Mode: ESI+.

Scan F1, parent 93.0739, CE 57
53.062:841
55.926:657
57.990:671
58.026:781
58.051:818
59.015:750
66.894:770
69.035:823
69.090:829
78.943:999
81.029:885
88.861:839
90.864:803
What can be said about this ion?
No confident match or formula. It comes off at 484 s.

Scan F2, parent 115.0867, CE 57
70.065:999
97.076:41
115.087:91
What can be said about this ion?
The ion is C5H11N2O+. It comes off at 494 s.
Possible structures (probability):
- 3-aminopiperidin-2-one, NC1CCCNC1=O as [M+H]+ 0.34
- Ornithine, NCCCC(N)C(=O)O as [M+H-H2O]+ 0.28
- prolinamide, NC(=O)C1CCCN1 as [M+H]+ 0.07
- something else 0.31
Peaks:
- 70.065: C4H8N+ (CH3NO lost)
- 97.076: C5H9N2+ (H2O lost)
- 115.087: precursor

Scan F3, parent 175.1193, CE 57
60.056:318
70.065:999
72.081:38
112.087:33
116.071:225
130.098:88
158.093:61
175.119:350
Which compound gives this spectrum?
[M+H]+ of Arginine (C6H14N4O2); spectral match. N=C(N)NCCCC(N)C(=O)O. It comes off at 516 s.
Peaks:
- 70.065: C4H8N+
- 72.081: C4H10N+
- 112.087: C5H10N3+ (CH5NO2 lost)
- 116.071: C5H10NO2+ (CH5N3 lost)
- 130.098: C5H12N3O+ (CH3NO lost)
- 158.093: C6H12N3O2+ (NH3 lost)
- 175.119: precursor

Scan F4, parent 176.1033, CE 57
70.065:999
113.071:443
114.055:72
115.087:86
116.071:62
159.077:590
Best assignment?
Neutral formula C6H13N3O3 ([M+H]+); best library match Citrulline, SMILES NC(=O)NCCCC(N)C(=O)O. It comes off at 526 s.
Peaks:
- 70.065: C4H8N+
- 113.071: C5H9N2O+ (CH5NO2 lost)
- 114.055: C5H8NO2+ (CH6N2O lost)
- 115.087: C5H11N2O+ (CH3NO2 lost)
- 116.071: C5H10NO2+ (CH4N2O lost)
- 159.077: C6H11N2O3+ (NH3 lost)

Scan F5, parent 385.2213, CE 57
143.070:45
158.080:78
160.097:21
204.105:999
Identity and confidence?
Not annotated. It comes off at 527 s.

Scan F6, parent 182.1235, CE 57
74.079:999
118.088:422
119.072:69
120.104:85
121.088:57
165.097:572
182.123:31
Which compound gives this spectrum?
No confident match or formula. It comes off at 533 s.

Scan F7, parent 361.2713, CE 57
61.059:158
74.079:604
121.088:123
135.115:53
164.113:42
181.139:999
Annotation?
Unknown. It comes off at 566 s.

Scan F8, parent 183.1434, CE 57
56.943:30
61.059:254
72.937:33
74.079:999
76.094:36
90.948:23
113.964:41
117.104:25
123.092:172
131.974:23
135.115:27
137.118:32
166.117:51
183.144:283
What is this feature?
Not annotated. It comes off at 566 s.

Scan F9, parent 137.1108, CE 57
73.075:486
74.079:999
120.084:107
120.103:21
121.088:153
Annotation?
Unassigned. It comes off at 574 s.

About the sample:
Source given for the study: Eggerthella lenta
Acquired on: Thermo Q Exactive HF hybrid Orbitrap
Run details: strain: c; sample: HR_c_TP4i_3; time point: TP4
Project: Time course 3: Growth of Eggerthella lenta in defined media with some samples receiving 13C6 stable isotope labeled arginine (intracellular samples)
